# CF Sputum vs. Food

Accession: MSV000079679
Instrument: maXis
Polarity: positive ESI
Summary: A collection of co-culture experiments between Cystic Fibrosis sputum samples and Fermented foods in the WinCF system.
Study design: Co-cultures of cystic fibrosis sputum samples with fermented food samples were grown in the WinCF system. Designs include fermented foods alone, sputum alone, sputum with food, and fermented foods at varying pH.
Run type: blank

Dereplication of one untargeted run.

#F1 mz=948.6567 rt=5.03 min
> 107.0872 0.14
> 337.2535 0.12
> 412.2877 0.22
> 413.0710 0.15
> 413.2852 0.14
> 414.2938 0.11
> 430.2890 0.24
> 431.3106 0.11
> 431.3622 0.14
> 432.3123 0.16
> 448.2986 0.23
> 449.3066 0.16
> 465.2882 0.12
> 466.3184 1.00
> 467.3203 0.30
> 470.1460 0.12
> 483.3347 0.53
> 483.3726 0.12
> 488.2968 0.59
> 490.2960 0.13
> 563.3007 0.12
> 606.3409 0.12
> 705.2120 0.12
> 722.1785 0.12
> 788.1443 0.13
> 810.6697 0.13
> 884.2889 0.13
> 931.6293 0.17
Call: Ion formula C52H90N3O12+; adduct and structure open. This ion alone may not settle the call.

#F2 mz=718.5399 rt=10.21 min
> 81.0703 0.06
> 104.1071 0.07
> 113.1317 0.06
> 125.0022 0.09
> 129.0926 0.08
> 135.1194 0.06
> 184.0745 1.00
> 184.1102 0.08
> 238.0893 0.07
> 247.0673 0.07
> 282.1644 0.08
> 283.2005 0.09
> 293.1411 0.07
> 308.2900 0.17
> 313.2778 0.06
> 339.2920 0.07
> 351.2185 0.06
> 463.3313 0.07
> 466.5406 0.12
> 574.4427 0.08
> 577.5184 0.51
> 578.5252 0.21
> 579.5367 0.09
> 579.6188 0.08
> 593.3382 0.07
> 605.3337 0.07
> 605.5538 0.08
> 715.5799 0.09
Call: Ion formula C39H77NO8P+; adduct and structure open. Likely class: Glycerophospholipids.

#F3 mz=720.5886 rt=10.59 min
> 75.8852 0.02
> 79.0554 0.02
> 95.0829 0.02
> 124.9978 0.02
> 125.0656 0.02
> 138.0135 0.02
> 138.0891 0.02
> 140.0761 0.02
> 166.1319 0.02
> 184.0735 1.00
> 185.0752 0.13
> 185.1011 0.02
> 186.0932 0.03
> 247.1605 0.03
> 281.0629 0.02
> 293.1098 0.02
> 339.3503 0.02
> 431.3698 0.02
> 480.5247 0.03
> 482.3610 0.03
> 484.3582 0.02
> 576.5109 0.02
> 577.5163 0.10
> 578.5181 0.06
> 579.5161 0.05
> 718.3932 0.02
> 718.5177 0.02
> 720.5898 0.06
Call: ether phosphatidylcholine; PC O-32:0; C40H82NO7P; [M+H]+. Only the total of carbons and double bonds is known.

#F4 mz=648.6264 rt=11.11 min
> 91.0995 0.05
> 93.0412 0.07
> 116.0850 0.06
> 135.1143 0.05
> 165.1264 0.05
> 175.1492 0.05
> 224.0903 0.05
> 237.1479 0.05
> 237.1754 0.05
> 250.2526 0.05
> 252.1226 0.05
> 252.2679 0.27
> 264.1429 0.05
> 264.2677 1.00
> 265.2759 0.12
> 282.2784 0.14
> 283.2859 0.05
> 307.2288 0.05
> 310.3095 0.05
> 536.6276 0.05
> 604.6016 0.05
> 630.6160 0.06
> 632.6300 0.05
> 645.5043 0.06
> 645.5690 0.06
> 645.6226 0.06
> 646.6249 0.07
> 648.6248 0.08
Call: Assigned ions: 604.6016 C40H78NO2+, 307.2288 C19H31O3+, 282.2784 C18H36NO+, 264.2677 C18H34N+, 252.2679 C17H34N+, 175.1492 C13H19+. Fragments are those of a ceramide. Mass fits Cer 18:1;O2/24:1, C42H81NO3, as [M+H]+. Double-bond positions are not determined.

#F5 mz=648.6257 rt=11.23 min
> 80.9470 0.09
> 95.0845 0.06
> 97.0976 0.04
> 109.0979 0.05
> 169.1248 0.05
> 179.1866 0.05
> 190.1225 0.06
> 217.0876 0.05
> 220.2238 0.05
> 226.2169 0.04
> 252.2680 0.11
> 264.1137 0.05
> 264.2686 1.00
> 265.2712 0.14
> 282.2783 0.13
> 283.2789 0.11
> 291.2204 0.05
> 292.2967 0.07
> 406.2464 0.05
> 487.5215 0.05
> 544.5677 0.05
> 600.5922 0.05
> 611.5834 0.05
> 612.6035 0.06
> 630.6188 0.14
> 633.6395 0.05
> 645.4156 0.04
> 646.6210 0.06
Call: Peaks explained: 630.6188 C42H80NO2+, 282.2783 C18H36NO+, 264.2686 C18H34N+. Head-group and chain ions give ceramide: Cer 18:1;O2/24:1, C42H81NO3, [M+H]+. Double-bond positions are not determined.

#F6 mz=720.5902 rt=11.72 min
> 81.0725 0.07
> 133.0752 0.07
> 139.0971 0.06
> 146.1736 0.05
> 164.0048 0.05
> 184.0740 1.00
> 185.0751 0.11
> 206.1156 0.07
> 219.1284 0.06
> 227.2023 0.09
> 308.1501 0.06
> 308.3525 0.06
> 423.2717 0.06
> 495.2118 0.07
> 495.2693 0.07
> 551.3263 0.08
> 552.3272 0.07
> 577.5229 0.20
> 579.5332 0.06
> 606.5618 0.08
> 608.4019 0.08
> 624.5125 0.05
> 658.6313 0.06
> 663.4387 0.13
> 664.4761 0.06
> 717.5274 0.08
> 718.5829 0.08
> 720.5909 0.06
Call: Fragments: 624.5125 C37H71NO4P+, 606.5618 C35H77NO4P+, 579.5332 C37H71O4+, 577.5229 C37H69O4+. ether phosphatidylcholine; PC O-32:0; C40H82NO7P; [M+H]+.

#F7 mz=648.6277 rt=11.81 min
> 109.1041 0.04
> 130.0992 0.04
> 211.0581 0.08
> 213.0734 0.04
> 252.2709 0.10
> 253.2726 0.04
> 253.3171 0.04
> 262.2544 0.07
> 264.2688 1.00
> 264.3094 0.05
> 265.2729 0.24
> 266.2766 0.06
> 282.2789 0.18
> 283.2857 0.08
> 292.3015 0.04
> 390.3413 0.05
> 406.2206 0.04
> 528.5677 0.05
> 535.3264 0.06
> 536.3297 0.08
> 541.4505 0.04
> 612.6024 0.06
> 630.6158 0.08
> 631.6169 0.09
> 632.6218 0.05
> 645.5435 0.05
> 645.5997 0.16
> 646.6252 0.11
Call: Assigned ions: 292.3015 C20H38N+, 282.2789 C18H36NO+, 264.2688 C18H34N+, 262.2544 C18H32N+. [M+H]+ of Cer 18:1;O2/24:1, C42H81NO3 (rule-based lipid annotation).

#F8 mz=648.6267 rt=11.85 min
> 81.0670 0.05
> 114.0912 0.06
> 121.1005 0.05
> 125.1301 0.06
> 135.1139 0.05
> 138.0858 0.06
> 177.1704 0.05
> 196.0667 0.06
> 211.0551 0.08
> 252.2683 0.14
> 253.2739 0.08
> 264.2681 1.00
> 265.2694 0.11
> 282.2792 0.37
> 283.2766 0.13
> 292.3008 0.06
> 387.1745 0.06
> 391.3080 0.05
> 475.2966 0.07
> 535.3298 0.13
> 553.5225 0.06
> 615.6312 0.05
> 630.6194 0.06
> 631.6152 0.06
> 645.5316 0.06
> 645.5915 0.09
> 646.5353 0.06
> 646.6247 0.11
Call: Assigned ions: 282.2792 C18H36NO+, 264.2681 C18H34N+, 252.2683 C17H34N+. [M+H]+ of Cer 18:1;O2/24:1, C42H81NO3 (rule-based lipid annotation). Double-bond positions are not determined.

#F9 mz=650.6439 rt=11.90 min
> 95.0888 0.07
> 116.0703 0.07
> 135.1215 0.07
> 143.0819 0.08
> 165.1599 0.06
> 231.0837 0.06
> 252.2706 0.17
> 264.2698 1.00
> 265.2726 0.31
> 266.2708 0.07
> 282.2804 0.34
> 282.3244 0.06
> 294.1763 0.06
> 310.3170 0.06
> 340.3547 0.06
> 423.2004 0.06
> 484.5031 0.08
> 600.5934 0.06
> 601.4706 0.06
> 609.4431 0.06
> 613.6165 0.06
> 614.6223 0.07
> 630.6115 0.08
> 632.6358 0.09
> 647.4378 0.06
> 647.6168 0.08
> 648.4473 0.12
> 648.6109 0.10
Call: Fragments: 282.2804 C18H36NO+, 264.2698 C18H34N+. Cer 18:1;O2/24:0, C42H83NO3, [M+H]+; ceramide by its class-specific fragments. Double-bond positions are not determined.

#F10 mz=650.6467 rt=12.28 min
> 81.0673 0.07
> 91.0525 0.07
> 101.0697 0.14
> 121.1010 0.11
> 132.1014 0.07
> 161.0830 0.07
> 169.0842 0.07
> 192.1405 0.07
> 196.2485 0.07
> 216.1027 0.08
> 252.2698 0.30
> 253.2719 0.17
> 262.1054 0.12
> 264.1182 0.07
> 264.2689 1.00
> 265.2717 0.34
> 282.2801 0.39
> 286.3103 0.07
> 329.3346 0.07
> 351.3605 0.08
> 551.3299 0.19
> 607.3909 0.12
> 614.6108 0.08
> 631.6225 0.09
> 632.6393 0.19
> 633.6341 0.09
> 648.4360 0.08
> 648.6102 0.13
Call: Assigned ions: 286.3103 C18H40NO+, 282.2801 C18H36NO+, 264.2689 C18H34N+, 252.2698 C17H34N+, 132.1014 C6H14NO2+, 121.1010 C9H13+. Head-group and chain ions give ceramide: Cer 18:1;O2/24:0, C42H83NO3, [M+H]+. Double-bond positions are not determined.

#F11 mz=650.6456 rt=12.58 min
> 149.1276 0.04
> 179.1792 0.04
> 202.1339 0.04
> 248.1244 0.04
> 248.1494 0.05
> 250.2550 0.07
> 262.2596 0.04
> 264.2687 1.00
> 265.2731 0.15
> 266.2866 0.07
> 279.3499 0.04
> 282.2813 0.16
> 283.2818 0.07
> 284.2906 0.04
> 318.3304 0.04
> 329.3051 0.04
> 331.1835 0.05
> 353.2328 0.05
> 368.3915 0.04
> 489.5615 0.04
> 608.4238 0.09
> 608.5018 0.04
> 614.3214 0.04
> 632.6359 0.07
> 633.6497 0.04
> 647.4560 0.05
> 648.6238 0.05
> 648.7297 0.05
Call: Fragment formulas: 632.6359 C42H82NO2+, 264.2687 C18H34N+, 179.1792 C13H23+. [M+H]+ of Cer 18:1;O2/24:0, C42H83NO3 (rule-based lipid annotation).
